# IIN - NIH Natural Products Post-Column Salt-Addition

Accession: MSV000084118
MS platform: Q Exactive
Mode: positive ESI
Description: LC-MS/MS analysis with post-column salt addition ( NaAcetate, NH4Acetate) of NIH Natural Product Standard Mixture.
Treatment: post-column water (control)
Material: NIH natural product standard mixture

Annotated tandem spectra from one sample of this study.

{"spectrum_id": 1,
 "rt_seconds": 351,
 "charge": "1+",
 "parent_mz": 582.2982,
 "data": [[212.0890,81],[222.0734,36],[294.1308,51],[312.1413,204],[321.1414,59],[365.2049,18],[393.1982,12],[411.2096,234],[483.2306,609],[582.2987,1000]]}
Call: [M+Na]+ of C26H45N3O10; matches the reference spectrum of CC(O)C(=O)NC(C(=O)OC(C(=O)NC(C(=O)OC(C)C(=O)NC(C(=O)O)C(C)C)C(C)C)C(C)C)C(C)C.
Assigned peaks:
  582.2987 precursor
  483.2306 C21H36N2NaO9+
  411.2096 C18H32N2NaO7+
  393.1982 C18H30N2NaO6+
  365.2049 C17H30N2NaO5+
  321.1414 C14H22N2NaO5+
  312.1413 C13H23NNaO6+
  294.1308 C13H21NNaO5+
  222.0734 C9H13NNaO4+
  212.0890 C8H15NNaO4+

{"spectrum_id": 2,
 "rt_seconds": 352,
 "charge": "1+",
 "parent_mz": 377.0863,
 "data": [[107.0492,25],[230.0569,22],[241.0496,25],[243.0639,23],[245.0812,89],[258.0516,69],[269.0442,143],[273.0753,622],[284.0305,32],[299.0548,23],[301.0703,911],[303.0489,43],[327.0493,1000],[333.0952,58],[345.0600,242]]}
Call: The ion is C18H17O9+.
Assigned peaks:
  345.0600 C17H13O8+
  327.0493 C17H11O7+
  303.0489 C15H11O7+
  301.0703 C16H13O6+
  273.0753 C15H13O5+
  269.0442 C15H9O5+
  245.0812 C14H13O4+

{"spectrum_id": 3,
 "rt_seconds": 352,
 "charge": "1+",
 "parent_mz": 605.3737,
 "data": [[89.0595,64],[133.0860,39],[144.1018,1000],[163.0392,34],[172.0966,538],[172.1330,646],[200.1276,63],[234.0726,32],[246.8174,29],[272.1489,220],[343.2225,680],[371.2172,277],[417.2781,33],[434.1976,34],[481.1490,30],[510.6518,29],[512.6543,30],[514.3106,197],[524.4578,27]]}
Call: C28H53N4O10+; most likely C28H49N3O10 as [M+NH4]+. No structure assigned.
Assigned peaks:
  514.3106 C25H44N3O8+
  371.2172 C18H31N2O6+
  343.2225 C17H31N2O5+
  272.1489 C13H22NO5+
  200.1276 C10H18NO3+
  172.1330 C9H18NO2+
  172.0966 C8H14NO3+
  144.1018 C7H14NO2+
  89.0595 C4H9O2+
Chance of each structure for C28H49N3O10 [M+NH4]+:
  CCOC(=O)C(NC(=O)C(C)OC(=O)C(NC(=O)C(OC(=O)C(NC(=O)C(C)O)C(C)C)C(C)C)C(C)C)C(C)C (in silico) (0.18)
  CC(O)C(=O)NC(C(=O)OC(C(=O)NC(C(=O)OC(C(=O)NC(C(=O)O)C(C)C)C(C)C)C(C)C)C(C)C)C(C)C (in silico) (0.03)
  not listed (0.79)

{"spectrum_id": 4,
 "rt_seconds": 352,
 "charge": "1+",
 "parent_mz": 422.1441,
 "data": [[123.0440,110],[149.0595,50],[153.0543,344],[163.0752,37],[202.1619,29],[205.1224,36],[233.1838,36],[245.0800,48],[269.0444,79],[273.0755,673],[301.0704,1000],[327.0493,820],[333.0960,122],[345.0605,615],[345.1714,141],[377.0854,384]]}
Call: The ion is C20H24NO9+.
Assigned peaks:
  377.0854 C18H17O9+
  345.0605 C17H13O8+
  333.0960 C17H17O7+
  327.0493 C17H11O7+
  301.0704 C16H13O6+
  273.0755 C15H13O5+
  245.0800 C14H13O4+
  153.0543 C8H9O3+
  149.0595 C9H9O2+
  123.0440 C7H7O2+

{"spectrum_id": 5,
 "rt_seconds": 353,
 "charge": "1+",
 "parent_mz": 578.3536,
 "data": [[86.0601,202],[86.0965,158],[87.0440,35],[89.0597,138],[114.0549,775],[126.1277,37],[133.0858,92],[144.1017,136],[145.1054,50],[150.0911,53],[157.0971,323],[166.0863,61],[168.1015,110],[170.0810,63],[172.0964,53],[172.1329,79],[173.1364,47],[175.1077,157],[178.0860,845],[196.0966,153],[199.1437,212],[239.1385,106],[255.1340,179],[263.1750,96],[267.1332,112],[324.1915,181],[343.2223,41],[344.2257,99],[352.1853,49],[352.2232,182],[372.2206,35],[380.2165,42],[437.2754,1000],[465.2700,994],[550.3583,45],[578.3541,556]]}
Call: C29H47N5O7, seen as [M+H]+. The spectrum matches destruxin A, C=CCC1OC(=O)CCNC(=O)C(C)N(C)C(=O)C(C(C)C)N(C)C(=O)C(C(C)CC)NC(=O)C2CCCN2C1=O (MSI level 2). Regioisomers cannot be ruled out by MS2.
Assigned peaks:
  578.3541 precursor
  550.3583 C28H48N5O6+
  465.2700 C23H37N4O6+
  437.2754 C22H37N4O5+
  380.2165 C19H30N3O5+
  352.2232 C18H30N3O4+
  352.1853 C17H26N3O5+
  324.1915 C16H26N3O4+
  267.1332 C13H19N2O4+
  263.1750 C15H23N2O2+
  255.1340 C12H19N2O4+
  239.1385 C12H19N2O3+
  199.1437 C10H19N2O2+
  196.0966 C10H14NO3+
  178.0860 C10H12NO2+
  175.1077 C7H15N2O3+
  168.1015 C9H14NO2+
  166.0863 C9H12NO2+
  157.0971 C7H13N2O2+
  114.0549 C5H8NO2+
  86.0965 C5H12N+
  86.0601 C4H8NO+

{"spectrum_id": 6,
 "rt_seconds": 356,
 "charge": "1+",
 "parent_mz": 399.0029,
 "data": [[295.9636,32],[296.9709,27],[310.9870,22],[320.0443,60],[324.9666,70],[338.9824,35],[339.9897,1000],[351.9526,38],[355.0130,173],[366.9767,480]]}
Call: C17H13Cl2O7+; most likely C17H12Cl2O7 as [M+H]+. No structure assigned.
Assigned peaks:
  366.9767 C16H9Cl2O6+
  355.0130 C16H13Cl2O5+
  339.9897 C15H10Cl2O5+•
  324.9666 C14H7Cl2O5+
Chance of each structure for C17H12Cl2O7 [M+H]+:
  Geodin, COC(=O)C1=CC(=O)C=C(OC)C12Oc1c(Cl)c(C)c(Cl)c(O)c1C2=O (0.27)
  COC(=O)C1=CC(=O)C=C(C)C12Oc1c(Cl)c(OC)c(Cl)c(O)c1C2=O (in silico) (0.04)
  not listed (0.69)

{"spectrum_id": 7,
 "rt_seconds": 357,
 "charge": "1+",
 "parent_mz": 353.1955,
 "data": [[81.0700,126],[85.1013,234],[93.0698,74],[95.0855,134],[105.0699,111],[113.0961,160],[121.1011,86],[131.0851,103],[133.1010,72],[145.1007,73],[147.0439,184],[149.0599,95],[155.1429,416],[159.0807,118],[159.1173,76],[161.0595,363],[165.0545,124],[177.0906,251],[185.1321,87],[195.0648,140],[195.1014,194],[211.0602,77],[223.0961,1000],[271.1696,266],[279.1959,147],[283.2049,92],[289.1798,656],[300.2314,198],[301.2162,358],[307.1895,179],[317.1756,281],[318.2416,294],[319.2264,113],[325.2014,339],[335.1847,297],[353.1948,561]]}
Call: The ion is C19H29O6+.
Assigned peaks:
  353.1948 precursor
  335.1847 C19H27O5+
  325.2014 C18H29O5+
  307.1895 C18H27O4+
  289.1798 C18H25O3+
  279.1959 C17H27O3+
  271.1696 C18H23O2+
  223.0961 C12H15O4+
  211.0602 C10H11O5+
  195.1014 C11H15O3+
  195.0648 C10H11O4+
  185.1321 C14H17+
  177.0906 C11H13O2+
  165.0545 C9H9O3+
  161.0595 C10H9O2+
  159.1173 C12H15+
  159.0807 C11H11O+
  155.1429 C10H19O+
  149.0599 C9H9O2+
  147.0439 C9H7O2+
  145.1007 C11H13+
  133.1010 C10H13+
  131.0851 C10H11+
  121.1011 C9H13+
  113.0961 C7H13O+
  105.0699 C8H9+
  95.0855 C7H11+
  93.0698 C7H9+
  85.1013 C6H13+
  81.0700 C6H9+

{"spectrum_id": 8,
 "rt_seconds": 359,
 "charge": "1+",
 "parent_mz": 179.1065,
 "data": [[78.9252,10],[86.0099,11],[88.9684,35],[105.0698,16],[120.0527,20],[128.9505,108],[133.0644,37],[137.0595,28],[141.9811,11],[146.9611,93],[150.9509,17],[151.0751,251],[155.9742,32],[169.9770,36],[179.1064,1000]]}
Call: C11H15O2+; most likely C11H14O2 as [M+H]+. No structure assigned.
Assigned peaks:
  179.1064 precursor
  151.0751 C9H11O2+
  137.0595 C8H9O2+
  133.0644 C9H9O+
  105.0698 C8H9+

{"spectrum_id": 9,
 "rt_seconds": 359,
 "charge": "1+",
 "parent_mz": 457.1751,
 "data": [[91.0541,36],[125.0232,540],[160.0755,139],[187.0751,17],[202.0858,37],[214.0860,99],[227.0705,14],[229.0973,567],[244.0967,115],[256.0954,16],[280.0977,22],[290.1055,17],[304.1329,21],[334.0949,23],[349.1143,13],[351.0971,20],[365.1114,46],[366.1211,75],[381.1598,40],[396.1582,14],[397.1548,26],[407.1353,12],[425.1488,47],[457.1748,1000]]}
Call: C27H25N2O5+; most likely C27H24N2O5 as [M+H]+. No structure assigned. Class: Kavalactones.
Assigned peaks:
  457.1748 precursor
  425.1488 C26H21N2O4+
  397.1548 C25H21N2O3+
  381.1598 C25H21N2O2+
  366.1211 C20H18N2O5+•
  365.1114 C20H17N2O5+
  244.0967 C14H14NO3+
  229.0973 C13H13N2O2+
  214.0860 C13H12NO2+
  202.0858 C12H12NO2+
  160.0755 C10H10NO+
  125.0232 C6H5O3+
  91.0541 C7H7+
Chance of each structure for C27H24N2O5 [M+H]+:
  Aspernigrin B, COc1cc(C(Cc2ccccc2)n2cc(C(N)=O)c(=O)cc2Cc2ccccc2)oc(=O)c1 (0.70)
  not listed (0.30)

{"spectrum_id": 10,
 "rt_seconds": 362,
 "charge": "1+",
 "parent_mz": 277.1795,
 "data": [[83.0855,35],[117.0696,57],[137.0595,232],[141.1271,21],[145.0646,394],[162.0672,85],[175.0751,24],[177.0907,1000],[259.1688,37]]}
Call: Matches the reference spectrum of 6-Gingerol. Formula C17H26O4, ion [M+H-H2O]+, structure CCCCCC(O)CC(=O)CCc1ccc(O)c(OC)c1.
Assigned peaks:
  259.1688 C17H23O2+
  177.0907 C11H13O2+
  175.0751 C11H11O2+
  145.0646 C10H9O+
  141.1271 C9H17O+
  137.0595 C8H9O2+
  117.0696 C9H9+
  83.0855 C6H11+

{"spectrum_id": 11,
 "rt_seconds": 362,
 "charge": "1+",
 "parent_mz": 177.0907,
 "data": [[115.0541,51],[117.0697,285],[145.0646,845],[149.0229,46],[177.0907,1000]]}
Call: The ion is C11H13O2+.
Assigned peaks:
  177.0907 precursor
  145.0646 C10H9O+
  117.0697 C9H9+
  115.0541 C9H7+

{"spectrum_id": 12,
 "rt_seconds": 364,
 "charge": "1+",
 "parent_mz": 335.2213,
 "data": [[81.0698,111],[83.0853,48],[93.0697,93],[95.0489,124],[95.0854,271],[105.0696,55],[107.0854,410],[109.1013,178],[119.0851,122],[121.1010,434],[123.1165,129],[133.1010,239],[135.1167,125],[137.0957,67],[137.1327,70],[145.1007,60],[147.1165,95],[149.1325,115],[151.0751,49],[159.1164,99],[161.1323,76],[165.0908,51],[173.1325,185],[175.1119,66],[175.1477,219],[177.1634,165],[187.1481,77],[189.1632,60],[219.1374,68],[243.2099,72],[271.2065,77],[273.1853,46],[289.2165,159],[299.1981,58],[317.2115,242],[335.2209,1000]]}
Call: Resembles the [M+H-H2O]+ spectrum of a known compound (CC(=CCO)CCC1C(C)(O)CCC2C(C)(C(=O)O)CCCC12C, m/z 321.2424); the precursor differs by +O -H2. 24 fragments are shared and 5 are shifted. That gives C20H31O4+. The formula is firmer than the structure.
Assigned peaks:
  335.2209 precursor
  317.2115 C20H29O3+
  289.2165 C19H29O2+
  189.1632 C14H21+
  187.1481 C14H19+
  175.1477 C13H19+
  175.1119 C12H15O+
  173.1325 C13H17+
  161.1323 C12H17+
  159.1164 C12H15+
  149.1325 C11H17+
  147.1165 C11H15+
  145.1007 C11H13+
  137.1327 C10H17+
  137.0957 C9H13O+
  135.1167 C10H15+
  133.1010 C10H13+
  123.1165 C9H15+
  121.1010 C9H13+
  119.0851 C9H11+
  109.1013 C8H13+
  107.0854 C8H11+
  105.0696 C8H9+
  95.0854 C7H11+
  95.0489 C6H7O+
  93.0697 C7H9+
  81.0698 C6H9+

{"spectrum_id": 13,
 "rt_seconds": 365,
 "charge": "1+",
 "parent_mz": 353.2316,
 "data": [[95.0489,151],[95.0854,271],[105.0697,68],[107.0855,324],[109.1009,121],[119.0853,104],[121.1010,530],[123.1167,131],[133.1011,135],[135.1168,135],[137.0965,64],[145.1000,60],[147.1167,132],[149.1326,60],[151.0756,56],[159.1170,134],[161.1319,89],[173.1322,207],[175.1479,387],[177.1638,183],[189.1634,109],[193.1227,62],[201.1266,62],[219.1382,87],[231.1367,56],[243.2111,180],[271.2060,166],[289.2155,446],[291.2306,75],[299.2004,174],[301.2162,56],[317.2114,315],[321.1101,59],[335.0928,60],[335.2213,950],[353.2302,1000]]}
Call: C20H33O5+; most likely C20H32O5 as [M+H]+. No structure assigned.
Assigned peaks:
  353.2302 precursor
  335.2213 C20H31O4+
  317.2114 C20H29O3+
  299.2004 C20H27O2+
  291.2306 C19H31O2+
  289.2155 C19H29O2+
  271.2060 C19H27O+
  243.2111 C18H27+
  219.1382 C14H19O2+
  193.1227 C12H17O2+
  189.1634 C14H21+
  177.1638 C13H21+
  175.1479 C13H19+
  173.1322 C13H17+
  161.1319 C12H17+
  159.1170 C12H15+
  151.0756 C9H11O2+
  149.1326 C11H17+
  147.1167 C11H15+
  145.1000 C11H13+
  137.0965 C9H13O+
  135.1168 C10H15+
  133.1011 C10H13+
  123.1167 C9H15+
  121.1010 C9H13+
  119.0853 C9H11+
  109.1009 C8H13+
  107.0855 C8H11+
  105.0697 C8H9+
  95.0854 C7H11+
  95.0489 C6H7O+

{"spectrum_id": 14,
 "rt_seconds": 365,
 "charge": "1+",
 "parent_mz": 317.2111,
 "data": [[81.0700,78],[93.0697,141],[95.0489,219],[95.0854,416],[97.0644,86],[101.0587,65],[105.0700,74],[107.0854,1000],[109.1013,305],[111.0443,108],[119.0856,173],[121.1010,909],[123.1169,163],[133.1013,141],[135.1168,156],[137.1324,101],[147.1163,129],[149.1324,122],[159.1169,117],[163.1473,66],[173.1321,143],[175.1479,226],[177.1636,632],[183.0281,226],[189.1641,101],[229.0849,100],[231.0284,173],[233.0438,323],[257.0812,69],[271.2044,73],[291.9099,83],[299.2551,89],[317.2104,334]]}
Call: The ion is C20H29O3+. Co-elutes with 12, which gives this ion as a fragment: possibly formed in the source.
Assigned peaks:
  317.2104 precursor
  271.2044 C19H27O+
  189.1641 C14H21+
  177.1636 C13H21+
  175.1479 C13H19+
  173.1321 C13H17+
  163.1473 C12H19+
  159.1169 C12H15+
  149.1324 C11H17+
  147.1163 C11H15+
  137.1324 C10H17+
  135.1168 C10H15+
  133.1013 C10H13+
  123.1169 C9H15+
  121.1010 C9H13+
  119.0856 C9H11+
  111.0443 C6H7O2+
  109.1013 C8H13+
  107.0854 C8H11+
  105.0700 C8H9+
  101.0587 C5H9O2+
  97.0644 C6H9O+
  95.0854 C7H11+
  95.0489 C6H7O+
  93.0697 C7H9+
  81.0700 C6H9+

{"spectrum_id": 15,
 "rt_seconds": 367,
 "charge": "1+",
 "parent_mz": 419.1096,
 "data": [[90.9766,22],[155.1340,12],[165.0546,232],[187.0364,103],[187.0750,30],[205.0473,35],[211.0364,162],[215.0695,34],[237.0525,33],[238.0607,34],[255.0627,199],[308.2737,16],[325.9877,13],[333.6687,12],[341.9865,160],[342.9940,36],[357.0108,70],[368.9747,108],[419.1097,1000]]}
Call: C22H20NaO7+; most likely C22H20O7 as [M+Na]+. No structure assigned.
Assigned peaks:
  419.1097 precursor
  255.0627 C13H12NaO4+
  238.0607 C13H11NaO3+•
  237.0525 C13H10NaO3+
  215.0695 C13H11O3+
  211.0364 C11H8NaO3+
  205.0473 C9H10NaO4+
  187.0750 C12H11O2+
  187.0364 C9H8NaO3+
  165.0546 C9H9O3+
Chance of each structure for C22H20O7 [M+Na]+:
  CC=CC1=CC2=CC(=O)C(C)(OC(=O)c3c(C)cc(O)cc3OC)C(=O)C2=CO1 (0.30)
  not listed (0.70)

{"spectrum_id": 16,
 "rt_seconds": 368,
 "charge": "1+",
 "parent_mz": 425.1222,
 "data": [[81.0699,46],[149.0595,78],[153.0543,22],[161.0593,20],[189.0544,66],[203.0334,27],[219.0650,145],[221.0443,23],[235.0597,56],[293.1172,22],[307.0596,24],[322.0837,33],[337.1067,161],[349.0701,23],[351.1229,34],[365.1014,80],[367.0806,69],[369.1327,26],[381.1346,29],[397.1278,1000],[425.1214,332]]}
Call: The ion is C23H21O8+.
Assigned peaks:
  425.1214 precursor
  397.1278 C22H21O7+
  367.0806 C20H15O7+
  365.1014 C21H17O6+
  337.1067 C20H17O5+
  235.0597 C12H11O5+
  219.0650 C12H11O4+
  189.0544 C11H9O3+
  149.0595 C9H9O2+
  81.0699 C6H9+

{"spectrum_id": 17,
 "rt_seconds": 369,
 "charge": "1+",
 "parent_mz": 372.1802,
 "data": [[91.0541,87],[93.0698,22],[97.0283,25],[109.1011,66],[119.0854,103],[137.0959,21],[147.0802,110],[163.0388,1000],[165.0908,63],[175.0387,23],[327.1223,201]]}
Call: The ion is C21H26NO5+.
Assigned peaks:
  327.1223 C19H19O5+
  165.0908 C10H13O2+
  163.0388 C9H7O3+
  147.0802 C10H11O+
  119.0854 C9H11+
  109.1011 C8H13+
  91.0541 C7H7+

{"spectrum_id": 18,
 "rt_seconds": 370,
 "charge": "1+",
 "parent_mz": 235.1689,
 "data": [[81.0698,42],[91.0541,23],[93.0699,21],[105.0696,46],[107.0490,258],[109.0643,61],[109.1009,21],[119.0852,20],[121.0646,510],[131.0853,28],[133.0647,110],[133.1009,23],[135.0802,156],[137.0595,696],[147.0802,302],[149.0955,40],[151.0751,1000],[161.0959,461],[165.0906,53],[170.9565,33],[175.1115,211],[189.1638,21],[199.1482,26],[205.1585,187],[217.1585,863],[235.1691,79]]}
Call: The ion is C15H23O2+.
Assigned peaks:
  235.1691 precursor
  217.1585 C15H21O+
  205.1585 C14H21O+
  175.1115 C12H15O+
  165.0906 C10H13O2+
  161.0959 C11H13O+
  151.0751 C9H11O2+
  147.0802 C10H11O+
  137.0595 C8H9O2+
  135.0802 C9H11O+
  133.0647 C9H9O+
  121.0646 C8H9O+
  109.0643 C7H9O+
  107.0490 C7H7O+
  105.0696 C8H9+
  81.0698 C6H9+
Chance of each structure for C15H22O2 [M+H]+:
  aspergillusene A, CC(=CCCC(C)C)c1ccc(CO)cc1O (0.16)
  not listed (0.84)
